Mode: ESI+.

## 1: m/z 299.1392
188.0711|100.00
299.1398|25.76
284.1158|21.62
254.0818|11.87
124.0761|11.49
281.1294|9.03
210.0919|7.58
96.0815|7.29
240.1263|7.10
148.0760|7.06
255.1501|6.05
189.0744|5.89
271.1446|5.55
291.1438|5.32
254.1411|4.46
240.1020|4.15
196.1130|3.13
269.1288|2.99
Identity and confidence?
Fragments: 254.0818 C15H12NO3+, 188.0711 C11H10NO2+, 124.0761 C7H10NO+. Likely formula C17H18N2O3 ([M+H]+, ion C17H19N2O3+). Retention time: 757 s.

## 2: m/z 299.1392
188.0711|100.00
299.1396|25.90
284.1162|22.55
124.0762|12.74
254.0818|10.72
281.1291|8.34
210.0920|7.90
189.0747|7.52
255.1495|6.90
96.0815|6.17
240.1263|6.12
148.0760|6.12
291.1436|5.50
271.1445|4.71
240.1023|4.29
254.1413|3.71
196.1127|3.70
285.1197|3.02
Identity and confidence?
Likely formula C17H18N2O3 ([M+H]+, ion C17H19N2O3+). Retention time: 758 s.

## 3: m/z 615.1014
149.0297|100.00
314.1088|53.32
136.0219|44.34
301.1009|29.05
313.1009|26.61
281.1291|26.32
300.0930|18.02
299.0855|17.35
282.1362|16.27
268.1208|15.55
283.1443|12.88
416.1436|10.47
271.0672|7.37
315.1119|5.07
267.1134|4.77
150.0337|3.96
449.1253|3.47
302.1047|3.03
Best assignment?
Not annotated. Retention time: 759 s.

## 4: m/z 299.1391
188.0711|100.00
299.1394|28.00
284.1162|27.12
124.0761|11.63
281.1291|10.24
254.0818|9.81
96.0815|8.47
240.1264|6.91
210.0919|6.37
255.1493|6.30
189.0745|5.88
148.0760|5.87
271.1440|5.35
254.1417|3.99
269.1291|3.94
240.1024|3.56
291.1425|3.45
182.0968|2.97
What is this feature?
Assigned ions: 188.0711 C11H10NO2+, 124.0761 C7H10NO+. Likely formula C17H18N2O3 ([M+H]+, ion C17H19N2O3+). Retention time: 759 s.

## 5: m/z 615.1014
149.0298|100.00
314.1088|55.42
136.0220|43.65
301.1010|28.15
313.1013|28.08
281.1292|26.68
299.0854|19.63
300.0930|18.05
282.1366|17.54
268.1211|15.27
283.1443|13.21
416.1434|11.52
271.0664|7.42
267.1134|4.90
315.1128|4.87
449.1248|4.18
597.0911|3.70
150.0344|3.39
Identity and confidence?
Unknown. Retention time: 759 s.

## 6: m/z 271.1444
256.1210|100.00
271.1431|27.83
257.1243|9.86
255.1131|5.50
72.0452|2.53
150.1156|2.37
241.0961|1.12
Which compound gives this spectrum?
Likely formula C16H18N2O2 ([M+H]+, ion C16H19N2O2+). Retention time: 759 s.
Chance of each structure for C16H18N2O2 [M+H]+: CN(C)c1ccc(N(C)c2ccc(C(=O)O)cc2)cc1 (in silico) (0.12) | none of these (0.88)

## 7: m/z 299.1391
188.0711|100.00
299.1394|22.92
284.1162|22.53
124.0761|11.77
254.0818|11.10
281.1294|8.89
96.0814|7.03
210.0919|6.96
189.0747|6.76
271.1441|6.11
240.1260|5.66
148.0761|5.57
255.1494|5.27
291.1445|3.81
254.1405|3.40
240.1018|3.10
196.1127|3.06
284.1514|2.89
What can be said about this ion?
Peaks explained: 281.1294 C17H17N2O2+, 254.0818 C15H12NO3+, 188.0711 C11H10NO2+, 124.0761 C7H10NO+. Likely formula C17H18N2O3 ([M+H]+, ion C17H19N2O3+). Retention time: 759 s.

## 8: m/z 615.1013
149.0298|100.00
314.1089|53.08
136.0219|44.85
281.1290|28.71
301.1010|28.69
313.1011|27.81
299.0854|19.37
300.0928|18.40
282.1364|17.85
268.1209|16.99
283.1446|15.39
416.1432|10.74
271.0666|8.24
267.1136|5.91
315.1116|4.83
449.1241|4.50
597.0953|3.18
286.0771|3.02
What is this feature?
Unassigned. Retention time: 760 s.

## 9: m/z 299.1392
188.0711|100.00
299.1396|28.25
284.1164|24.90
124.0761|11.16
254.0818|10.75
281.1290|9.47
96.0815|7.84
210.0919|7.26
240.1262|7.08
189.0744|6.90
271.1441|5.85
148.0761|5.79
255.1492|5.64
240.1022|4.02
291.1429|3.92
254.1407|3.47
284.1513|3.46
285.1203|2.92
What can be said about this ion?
Peaks explained: 281.1290 C17H17N2O2+, 254.0818 C15H12NO3+, 210.0919 C14H12NO+, 188.0711 C11H10NO2+, 124.0761 C7H10NO+, 96.0815 C6H10N+. Likely formula C17H18N2O3 ([M+H]+, ion C17H19N2O3+). Retention time: 760 s.

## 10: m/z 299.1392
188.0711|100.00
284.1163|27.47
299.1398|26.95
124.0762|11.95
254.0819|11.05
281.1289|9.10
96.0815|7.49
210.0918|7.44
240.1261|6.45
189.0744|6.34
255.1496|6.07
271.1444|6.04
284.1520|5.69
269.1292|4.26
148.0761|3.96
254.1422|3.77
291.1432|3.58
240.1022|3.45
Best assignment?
Main product ions: 188.0711 C11H10NO2+, 124.0762 C7H10NO+. Likely formula C17H18N2O3 ([M+H]+, ion C17H19N2O3+). Retention time: 761 s.

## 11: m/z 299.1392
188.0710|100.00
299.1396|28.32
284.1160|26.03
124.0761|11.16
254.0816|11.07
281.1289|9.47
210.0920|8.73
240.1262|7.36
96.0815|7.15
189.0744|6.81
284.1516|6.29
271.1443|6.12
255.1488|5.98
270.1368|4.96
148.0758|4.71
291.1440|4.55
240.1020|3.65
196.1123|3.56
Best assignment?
Fragment formulas: 281.1289 C17H17N2O2+, 254.0816 C15H12NO3+, 210.0920 C14H12NO+, 188.0710 C11H10NO2+, 124.0761 C7H10NO+, 96.0815 C6H10N+. Likely formula C17H18N2O3 ([M+H]+, ion C17H19N2O3+). Retention time: 762 s.

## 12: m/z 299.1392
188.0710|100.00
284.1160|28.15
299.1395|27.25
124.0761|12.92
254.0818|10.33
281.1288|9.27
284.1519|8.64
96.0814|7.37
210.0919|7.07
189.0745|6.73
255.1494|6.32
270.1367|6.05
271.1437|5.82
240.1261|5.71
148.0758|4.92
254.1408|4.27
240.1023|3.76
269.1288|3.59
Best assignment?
Peaks explained: 254.0818 C15H12NO3+, 188.0710 C11H10NO2+, 124.0761 C7H10NO+. Likely formula C17H18N2O3 ([M+H]+, ion C17H19N2O3+). Retention time: 762 s.

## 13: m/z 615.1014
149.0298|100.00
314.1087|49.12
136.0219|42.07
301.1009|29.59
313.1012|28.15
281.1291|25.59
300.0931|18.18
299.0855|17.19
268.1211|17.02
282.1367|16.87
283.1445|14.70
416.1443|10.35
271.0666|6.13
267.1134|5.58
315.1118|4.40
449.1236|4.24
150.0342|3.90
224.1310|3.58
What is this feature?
Unassigned. Retention time: 764 s.

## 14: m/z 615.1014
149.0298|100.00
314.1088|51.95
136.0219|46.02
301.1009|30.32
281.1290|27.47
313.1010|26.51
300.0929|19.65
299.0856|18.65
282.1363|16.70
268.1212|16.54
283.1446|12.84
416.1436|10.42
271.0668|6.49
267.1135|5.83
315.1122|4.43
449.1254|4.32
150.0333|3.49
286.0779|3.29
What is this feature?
No annotation. Retention time: 765 s.

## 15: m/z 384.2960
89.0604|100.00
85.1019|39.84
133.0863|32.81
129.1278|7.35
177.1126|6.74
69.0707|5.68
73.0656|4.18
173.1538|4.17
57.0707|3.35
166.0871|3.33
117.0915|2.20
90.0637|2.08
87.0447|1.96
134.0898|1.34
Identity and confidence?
Fragments: 133.0863 C6H13O3+, 89.0604 C4H9O2+, 85.1019 C6H13+. Likely formula C18H38O7 ([M+NH4]+, ion C18H42NO7+). Retention time: 774 s.
Chance of each structure for C18H38O7 [M+NH4]+: CCCCCCOCCOCCOCCOCCOCCOCCO (0.16) | CCC(C)CCOCCOCCOCCOCCOCCOCCO (0.10) | CC(C)CCCOCCOCCOCCOCCOCCOCCO (in silico) (0.04) | none of these (0.70)

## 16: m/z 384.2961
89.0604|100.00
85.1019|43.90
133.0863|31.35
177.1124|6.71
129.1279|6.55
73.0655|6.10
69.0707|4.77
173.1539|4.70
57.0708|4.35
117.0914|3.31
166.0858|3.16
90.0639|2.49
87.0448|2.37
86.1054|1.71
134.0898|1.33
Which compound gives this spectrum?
Fragment formulas: 177.1124 C8H17O4+, 133.0863 C6H13O3+, 89.0604 C4H9O2+, 85.1019 C6H13+. Likely formula C18H38O7 ([M+NH4]+, ion C18H42NO7+). Likely class: Organooxygen compounds. Retention time: 776 s.
Chance of each structure for C18H38O7 [M+NH4]+: CCCCCCOCCOCCOCCOCCOCCOCCO (0.16) | CCC(C)CCOCCOCCOCCOCCOCCOCCO (0.10) | CC(C)CCCOCCOCCOCCOCCOCCOCCO (in silico) (0.04) | none of these (0.70)

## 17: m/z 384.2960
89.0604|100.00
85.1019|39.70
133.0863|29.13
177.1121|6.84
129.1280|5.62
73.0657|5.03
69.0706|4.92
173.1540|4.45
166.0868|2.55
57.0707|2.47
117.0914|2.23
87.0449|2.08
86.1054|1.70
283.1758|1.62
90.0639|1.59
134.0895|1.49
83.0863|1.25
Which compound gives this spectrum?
Likely formula C18H38O7 ([M+NH4]+, ion C18H42NO7+). Likely class: Organooxygen compounds. Retention time: 777 s.
Chance of each structure for C18H38O7 [M+NH4]+: CCCCCCOCCOCCOCCOCCOCCOCCO (0.16) | CCC(C)CCOCCOCCOCCOCCOCCOCCO (0.10) | CC(C)CCCOCCOCCOCCOCCOCCOCCO (in silico) (0.04) | none of these (0.70)

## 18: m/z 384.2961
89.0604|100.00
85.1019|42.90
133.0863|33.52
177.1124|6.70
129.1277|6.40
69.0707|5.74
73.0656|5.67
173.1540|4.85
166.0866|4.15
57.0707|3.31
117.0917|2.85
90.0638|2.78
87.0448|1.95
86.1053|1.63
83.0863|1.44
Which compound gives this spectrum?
Fragment formulas: 133.0863 C6H13O3+, 89.0604 C4H9O2+, 85.1019 C6H13+. Likely formula C18H38O7 ([M+NH4]+, ion C18H42NO7+). Retention time: 778 s.
Chance of each structure for C18H38O7 [M+NH4]+: CCCCCCOCCOCCOCCOCCOCCOCCO (0.16) | CCC(C)CCOCCOCCOCCOCCOCCOCCO (0.10) | CC(C)CCCOCCOCCOCCOCCOCCOCCO (in silico) (0.04) | none of these (0.70)

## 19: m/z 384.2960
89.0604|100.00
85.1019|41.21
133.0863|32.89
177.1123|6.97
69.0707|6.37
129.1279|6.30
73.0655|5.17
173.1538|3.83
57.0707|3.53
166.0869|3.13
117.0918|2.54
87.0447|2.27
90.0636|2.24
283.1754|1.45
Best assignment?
Main product ions: 133.0863 C6H13O3+, 89.0604 C4H9O2+, 85.1019 C6H13+. Likely formula C18H38O7 ([M+NH4]+, ion C18H42NO7+). Retention time: 778 s.
Chance of each structure for C18H38O7 [M+NH4]+: CCCCCCOCCOCCOCCOCCOCCOCCO (0.16) | CCC(C)CCOCCOCCOCCOCCOCCOCCO (0.10) | CC(C)CCCOCCOCCOCCOCCOCCOCCO (in silico) (0.04) | none of these (0.70)

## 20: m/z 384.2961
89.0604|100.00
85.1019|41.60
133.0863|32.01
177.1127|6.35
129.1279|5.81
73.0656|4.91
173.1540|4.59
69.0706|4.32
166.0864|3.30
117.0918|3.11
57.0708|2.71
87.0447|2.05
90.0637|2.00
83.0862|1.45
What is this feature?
Main product ions: 89.0604 C4H9O2+, 85.1019 C6H13+. Likely formula C18H38O7 ([M+NH4]+, ion C18H42NO7+). Retention time: 779 s.
Chance of each structure for C18H38O7 [M+NH4]+: CCCCCCOCCOCCOCCOCCOCCOCCO (0.16) | CCC(C)CCOCCOCCOCCOCCOCCOCCO (0.10) | CC(C)CCCOCCOCCOCCOCCOCCOCCO (in silico) (0.04) | none of these (0.70)

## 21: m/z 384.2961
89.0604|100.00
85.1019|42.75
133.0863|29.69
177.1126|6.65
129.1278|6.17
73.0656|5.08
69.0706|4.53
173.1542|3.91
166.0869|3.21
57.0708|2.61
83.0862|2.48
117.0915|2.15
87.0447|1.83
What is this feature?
Peaks explained: 177.1126 C8H17O4+, 133.0863 C6H13O3+, 89.0604 C4H9O2+, 85.1019 C6H13+. Likely formula C18H38O7 ([M+NH4]+, ion C18H42NO7+). Retention time: 780 s.
Chance of each structure for C18H38O7 [M+NH4]+: CCCCCCOCCOCCOCCOCCOCCOCCO (0.16) | CCC(C)CCOCCOCCOCCOCCOCCOCCO (0.10) | CC(C)CCCOCCOCCOCCOCCOCCOCCO (in silico) (0.04) | none of these (0.70)

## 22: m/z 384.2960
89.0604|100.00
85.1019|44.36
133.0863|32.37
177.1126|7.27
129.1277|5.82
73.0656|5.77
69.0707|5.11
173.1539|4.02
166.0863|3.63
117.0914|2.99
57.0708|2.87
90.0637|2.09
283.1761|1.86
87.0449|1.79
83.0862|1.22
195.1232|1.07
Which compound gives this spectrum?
Main product ions: 177.1126 C8H17O4+, 133.0863 C6H13O3+, 129.1277 C8H17O+, 89.0604 C4H9O2+, 85.1019 C6H13+, 73.0656 C4H9O+. Likely formula C18H38O7 ([M+NH4]+, ion C18H42NO7+). Likely class: Organooxygen compounds. Retention time: 780 s.
Chance of each structure for C18H38O7 [M+NH4]+: CCCCCCOCCOCCOCCOCCOCCOCCO (0.16) | CCC(C)CCOCCOCCOCCOCCOCCOCCO (0.10) | CC(C)CCCOCCOCCOCCOCCOCCOCCO (in silico) (0.04) | none of these (0.70)

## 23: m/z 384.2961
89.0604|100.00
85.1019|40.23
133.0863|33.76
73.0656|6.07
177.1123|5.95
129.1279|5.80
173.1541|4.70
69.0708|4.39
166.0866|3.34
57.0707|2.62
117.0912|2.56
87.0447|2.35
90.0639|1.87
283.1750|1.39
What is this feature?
Assigned ions: 89.0604 C4H9O2+, 85.1019 C6H13+. Likely formula C18H38O7 ([M+NH4]+, ion C18H42NO7+). Retention time: 781 s.
Chance of each structure for C18H38O7 [M+NH4]+: CCCCCCOCCOCCOCCOCCOCCOCCO (0.16) | CCC(C)CCOCCOCCOCCOCCOCCOCCO (0.10) | CC(C)CCCOCCOCCOCCOCCOCCOCCO (in silico) (0.04) | none of these (0.70)

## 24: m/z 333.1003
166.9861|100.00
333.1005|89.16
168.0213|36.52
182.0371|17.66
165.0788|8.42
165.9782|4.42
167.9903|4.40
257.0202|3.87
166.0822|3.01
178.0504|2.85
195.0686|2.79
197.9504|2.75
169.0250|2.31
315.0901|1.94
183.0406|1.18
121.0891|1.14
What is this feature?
No confident match or formula. Retention time: 782 s.

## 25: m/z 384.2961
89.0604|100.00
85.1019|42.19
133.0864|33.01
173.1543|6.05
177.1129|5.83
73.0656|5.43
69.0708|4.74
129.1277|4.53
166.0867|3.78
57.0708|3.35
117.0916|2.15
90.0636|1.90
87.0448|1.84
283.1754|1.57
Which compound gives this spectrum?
Peaks explained: 89.0604 C4H9O2+, 85.1019 C6H13+. Likely formula C18H38O7 ([M+NH4]+, ion C18H42NO7+). Likely class: Organooxygen compounds. Retention time: 783 s.
Chance of each structure for C18H38O7 [M+NH4]+: CCCCCCOCCOCCOCCOCCOCCOCCO (0.16) | CCC(C)CCOCCOCCOCCOCCOCCOCCO (0.10) | CC(C)CCCOCCOCCOCCOCCOCCOCCO (in silico) (0.04) | none of these (0.70)

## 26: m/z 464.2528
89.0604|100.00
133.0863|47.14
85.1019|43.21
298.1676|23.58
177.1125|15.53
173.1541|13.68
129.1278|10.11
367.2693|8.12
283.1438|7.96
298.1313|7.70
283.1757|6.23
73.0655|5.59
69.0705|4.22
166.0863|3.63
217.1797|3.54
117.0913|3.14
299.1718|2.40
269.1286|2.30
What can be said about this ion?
Fragments: 133.0863 C6H13O3+, 89.0604 C4H9O2+, 85.1019 C6H13+. The ion is C18H42NO10S+. Retention time: 784 s.

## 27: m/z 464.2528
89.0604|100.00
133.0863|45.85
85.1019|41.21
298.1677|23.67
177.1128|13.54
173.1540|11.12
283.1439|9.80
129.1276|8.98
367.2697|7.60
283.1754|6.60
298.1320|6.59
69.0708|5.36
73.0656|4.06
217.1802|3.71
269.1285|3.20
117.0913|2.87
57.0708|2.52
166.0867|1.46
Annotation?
Fragments: 298.1677 C15H24NO5+, 177.1128 C8H17O4+, 173.1540 C10H21O2+, 133.0863 C6H13O3+, 89.0604 C4H9O2+, 85.1019 C6H13+. The ion is C18H42NO10S+. Likely class: Organic sulfuric acids and derivatives. Retention time: 784 s.

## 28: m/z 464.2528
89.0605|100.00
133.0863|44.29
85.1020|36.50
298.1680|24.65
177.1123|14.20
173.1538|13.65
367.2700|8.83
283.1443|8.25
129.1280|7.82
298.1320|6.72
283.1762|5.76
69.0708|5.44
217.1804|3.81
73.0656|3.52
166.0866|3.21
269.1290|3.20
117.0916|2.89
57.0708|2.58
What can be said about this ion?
Peaks explained: 133.0863 C6H13O3+, 89.0605 C4H9O2+. The ion is C18H42NO10S+. Retention time: 785 s.

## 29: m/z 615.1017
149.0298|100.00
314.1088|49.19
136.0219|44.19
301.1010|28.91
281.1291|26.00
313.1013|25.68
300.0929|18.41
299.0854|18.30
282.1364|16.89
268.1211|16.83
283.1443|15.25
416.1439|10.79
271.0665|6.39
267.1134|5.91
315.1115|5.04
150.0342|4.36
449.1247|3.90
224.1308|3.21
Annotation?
Not annotated. Retention time: 785 s.

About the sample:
Source given for the study: environmental samples
Study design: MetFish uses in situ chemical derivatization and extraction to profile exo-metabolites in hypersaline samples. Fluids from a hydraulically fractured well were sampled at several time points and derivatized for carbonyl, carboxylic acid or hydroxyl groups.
This injection: method: hydroxyl derivatization
Dataset: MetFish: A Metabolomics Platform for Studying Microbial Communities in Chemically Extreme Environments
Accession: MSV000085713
